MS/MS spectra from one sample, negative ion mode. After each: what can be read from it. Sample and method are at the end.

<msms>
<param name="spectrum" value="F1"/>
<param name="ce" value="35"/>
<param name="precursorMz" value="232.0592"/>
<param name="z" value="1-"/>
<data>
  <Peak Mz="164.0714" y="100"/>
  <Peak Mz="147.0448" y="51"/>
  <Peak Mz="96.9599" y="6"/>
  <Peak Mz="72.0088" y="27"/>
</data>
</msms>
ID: C9H11NO2, seen as [M-H+HCOONa]-; assigned to Phenylalanine, NC(Cc1ccccc1)C(=O)O. Class: Carboxylic acids and derivatives. Another ion of the same compound would help confirm this. Estimated probability 0.92. Observed at 4.4 min.
Fragment ions: 164.0714: C9H10NO2- | 147.0448: C9H7O2- | 72.0088: C2H2NO2-

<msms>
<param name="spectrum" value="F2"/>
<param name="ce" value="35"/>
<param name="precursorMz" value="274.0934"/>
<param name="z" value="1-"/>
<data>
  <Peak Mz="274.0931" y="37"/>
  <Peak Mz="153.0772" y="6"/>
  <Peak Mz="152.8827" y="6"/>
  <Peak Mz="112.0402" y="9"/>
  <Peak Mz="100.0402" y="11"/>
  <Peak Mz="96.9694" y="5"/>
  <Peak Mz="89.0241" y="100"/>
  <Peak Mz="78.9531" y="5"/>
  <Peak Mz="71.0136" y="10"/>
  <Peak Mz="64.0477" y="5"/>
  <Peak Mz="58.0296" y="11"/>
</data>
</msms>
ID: Ion C11H16NO7-, likely [M-H]- of C11H17NO7; structure open. Estimated probability 0.95. Observed at 4.5 min.
Possible structures for C11H17NO7 [M-H]- (probability): CC(O)=NC1C2OCC(O2)C(O)C1OC(C)C(=O)O, p=0.43 | CC(=O)NC1C2COC(O2)C(O)C1OC(C)C(=O)O, p=0.06 | not listed, p=0.51
Fragment ions: 274.0931: C11H16NO7- precursor | 153.0772: C5H13O5- | 112.0402: C5H6NO2- | 100.0402: C4H6NO2- | 89.0241: C3H5O3- | 71.0136: C3H3O2- | 58.0296: C2H4NO-

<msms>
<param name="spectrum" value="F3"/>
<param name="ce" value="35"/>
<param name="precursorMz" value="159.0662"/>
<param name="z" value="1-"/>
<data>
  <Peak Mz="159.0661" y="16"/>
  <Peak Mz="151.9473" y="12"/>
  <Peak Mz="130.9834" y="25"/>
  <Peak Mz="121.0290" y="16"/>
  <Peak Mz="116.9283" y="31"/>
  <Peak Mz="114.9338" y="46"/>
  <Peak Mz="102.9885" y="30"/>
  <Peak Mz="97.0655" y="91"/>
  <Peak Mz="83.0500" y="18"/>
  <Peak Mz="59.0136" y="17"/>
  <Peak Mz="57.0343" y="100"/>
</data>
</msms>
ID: Composition C7H11O4-; not identified further. Estimated probability 0.99. Observed at 4.5 min.
Fragment ions: 159.0661: C7H11O4- precursor | 97.0655: C6H9O- | 83.0500: C5H7O- | 59.0136: C2H3O2- | 57.0343: C3H5O-

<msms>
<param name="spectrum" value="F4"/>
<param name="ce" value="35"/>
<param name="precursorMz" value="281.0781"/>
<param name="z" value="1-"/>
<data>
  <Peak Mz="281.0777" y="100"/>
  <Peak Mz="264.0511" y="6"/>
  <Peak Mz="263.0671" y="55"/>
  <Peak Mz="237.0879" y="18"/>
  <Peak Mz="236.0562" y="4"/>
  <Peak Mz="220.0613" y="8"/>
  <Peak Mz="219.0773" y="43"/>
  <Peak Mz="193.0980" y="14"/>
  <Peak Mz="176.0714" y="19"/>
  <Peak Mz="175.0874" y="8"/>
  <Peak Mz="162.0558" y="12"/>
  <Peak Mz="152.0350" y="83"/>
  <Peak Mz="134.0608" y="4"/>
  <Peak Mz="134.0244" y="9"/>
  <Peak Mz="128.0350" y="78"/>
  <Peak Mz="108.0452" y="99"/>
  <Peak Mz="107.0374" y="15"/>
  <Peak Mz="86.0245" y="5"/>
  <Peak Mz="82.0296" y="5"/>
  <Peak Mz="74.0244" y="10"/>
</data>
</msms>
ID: Composition C12H13N2O6-; not identified further. Class: Carboxylic acids and derivatives. Estimated probability 1.00. Observed at 4.7 min.
Fragment ions: 281.0777: C12H13N2O6- precursor | 264.0511: C12H10NO6- | 263.0671: C12H11N2O5- | 237.0879: C11H13N2O4- | 236.0562: C11H10NO5- | 220.0613: C11H10NO4- | 219.0773: C11H11N2O3- | 193.0980: C10H13N2O2- | 176.0714: C10H10NO2- | 175.0874: C10H11N2O- | 162.0558: C9H8NO2- | 152.0350: C7H6NO3- | 134.0608: C8H8NO- | 134.0244: C7H4NO2- | 128.0350: C5H6NO3- | 108.0452: C6H6NO- | 107.0374: C6H5NO-• | 86.0245: C3H4NO2- | 82.0296: C4H4NO- | 74.0244: C2H4NO2-

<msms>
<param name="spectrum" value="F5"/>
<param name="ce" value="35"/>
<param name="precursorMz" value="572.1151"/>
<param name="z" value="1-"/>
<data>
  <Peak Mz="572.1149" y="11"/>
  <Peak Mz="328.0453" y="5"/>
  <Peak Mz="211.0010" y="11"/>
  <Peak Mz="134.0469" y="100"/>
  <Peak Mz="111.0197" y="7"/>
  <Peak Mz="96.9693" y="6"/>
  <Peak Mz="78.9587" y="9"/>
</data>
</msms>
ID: Ion C19H23N7O12P-, likely [M-H]- of C19H24N7O12P; structure open. Estimated probability 0.99. Observed at 4.8 min.
Possible structures for C19H24N7O12P [M-H]- (probability): Nc1ncnc2c1ncn2C1OC(CO)C(OP(=O)(O)OCC2OC(n3ccc(=O)[nH]c3=O)C(O)C2O)C1O, p=0.48 | Uridylyladenosine, Nc1ncnc2c1ncn2C1OC(COP(=O)(O)OC2C(CO)OC(n3ccc(=O)[nH]c3=O)C2O)C(O)C1O, p=0.15 | Nc1ncnc2c1ncn2C1OC(CO)C(O)C1OP(=O)(O)OCC1OC(n2ccc(=O)[nH]c2=O)C(O)C1O, p=0.07 | Nc1ncnc2c1ncn2C1OC(COP(=O)(O)OC2C(O)C(CO)OC2n2ccc(O)nc2=O)C(O)C1O, p=0.05 | not listed, p=0.25
Fragment ions: 572.1149: C19H23N7O12P- precursor | 211.0010: C5H8O7P- | 134.0469: C5H4N5- | 111.0197: C4H3N2O2- | 96.9693: H2O4P- | 78.9587: O3P-

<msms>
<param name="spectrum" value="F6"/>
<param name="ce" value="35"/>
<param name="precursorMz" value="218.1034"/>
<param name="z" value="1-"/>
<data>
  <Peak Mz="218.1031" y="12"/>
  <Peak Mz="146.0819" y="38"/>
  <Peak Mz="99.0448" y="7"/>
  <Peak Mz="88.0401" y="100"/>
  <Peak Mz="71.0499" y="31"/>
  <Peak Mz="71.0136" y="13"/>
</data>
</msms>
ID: Putatively pantothenic acid (C9H17NO5, [M-H]-): CC(C)(CO)C(O)C(=O)NCCC(=O)O Regioisomers cannot be ruled out by MS2. Compound class: Organic oxygen compounds / Organooxygen compounds. Observed at 4.9 min.
Fragment ions: 218.1031: C9H16NO5- precursor | 146.0819: C6H12NO3- | 99.0448: C5H7O2- | 88.0401: C3H6NO2- | 71.0499: C4H7O- | 71.0136: C3H3O2-

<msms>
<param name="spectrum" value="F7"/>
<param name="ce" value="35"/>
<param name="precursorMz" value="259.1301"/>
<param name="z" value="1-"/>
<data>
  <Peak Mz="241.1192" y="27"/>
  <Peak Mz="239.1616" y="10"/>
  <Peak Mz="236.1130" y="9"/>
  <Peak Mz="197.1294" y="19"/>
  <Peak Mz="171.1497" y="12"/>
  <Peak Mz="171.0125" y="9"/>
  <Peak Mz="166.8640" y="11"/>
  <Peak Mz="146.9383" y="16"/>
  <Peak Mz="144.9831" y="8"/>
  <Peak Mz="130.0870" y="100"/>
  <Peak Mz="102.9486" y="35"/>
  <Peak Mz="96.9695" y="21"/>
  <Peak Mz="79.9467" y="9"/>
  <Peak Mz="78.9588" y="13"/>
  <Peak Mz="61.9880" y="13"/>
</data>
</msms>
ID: Composition C11H19N2O5-; not identified further. Class: Carboxylic acids and derivatives. Estimated probability 1.00. Observed at 4.9 min.
Fragment ions: 241.1192: C11H17N2O4- | 197.1294: C10H17N2O2- | 171.1497: C9H19N2O- | 130.0870: C6H12NO2-

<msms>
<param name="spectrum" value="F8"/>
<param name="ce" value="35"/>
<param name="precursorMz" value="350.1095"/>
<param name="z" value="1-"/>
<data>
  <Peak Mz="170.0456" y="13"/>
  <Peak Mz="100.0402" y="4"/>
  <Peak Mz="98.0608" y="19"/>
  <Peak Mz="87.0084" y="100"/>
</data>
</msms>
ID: Ion C13H20NO10-, likely [M-H]- of C13H21NO10; structure open. Class: Organooxygen compounds. Estimated probability 0.95. Observed at 5.2 min.
Possible structures for C13H21NO10 [M-H]- (probability): N-Acetyl-9-O-acetylneuraminic acid, CC(=O)NC1C(O)CC(O)(C(=O)O)OC1C(O)C(O)COC(C)=O, p=0.47 | 7-O-Acetyl-N-acetylneuraminic acid, CC(=O)NC1C(O)CC(O)(C(=O)O)OC1C(OC(C)=O)C(O)CO, p=0.10 | CC(=O)NC(C(O)CC(=O)C(=O)O)C(O)C(O)C(O)COC(C)=O, p=0.05 | CC(=O)NC1C(O)CC(O)(C(=O)O)OC1C(O)C(CO)OC(C)=O, p=0.04 | CC(=O)NC1C(OC(C)=O)CC(O)(C(=O)O)OC1C(O)C(O)CO, p=0.03 | not listed, p=0.31
Fragment ions: 170.0456: C7H8NO4- | 100.0402: C4H6NO2- | 98.0608: C5H8NO- | 87.0084: C3H3O3-

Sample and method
Species: Homo sapiens
Instrument: Thermo Fusion Tribrid Orbitrap
Preparation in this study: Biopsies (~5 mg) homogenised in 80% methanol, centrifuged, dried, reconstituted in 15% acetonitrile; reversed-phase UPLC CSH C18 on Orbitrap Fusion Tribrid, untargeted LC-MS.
This injection: material: colon biopsy; clinical group: ulcerative colitis; treatment: before FMT-AID; factor: Pre-FMT; chromatography: Reversed phase; ACQUITY UPLC CSH C18 (100 x 1 mm, 1.7 um)
Dataset: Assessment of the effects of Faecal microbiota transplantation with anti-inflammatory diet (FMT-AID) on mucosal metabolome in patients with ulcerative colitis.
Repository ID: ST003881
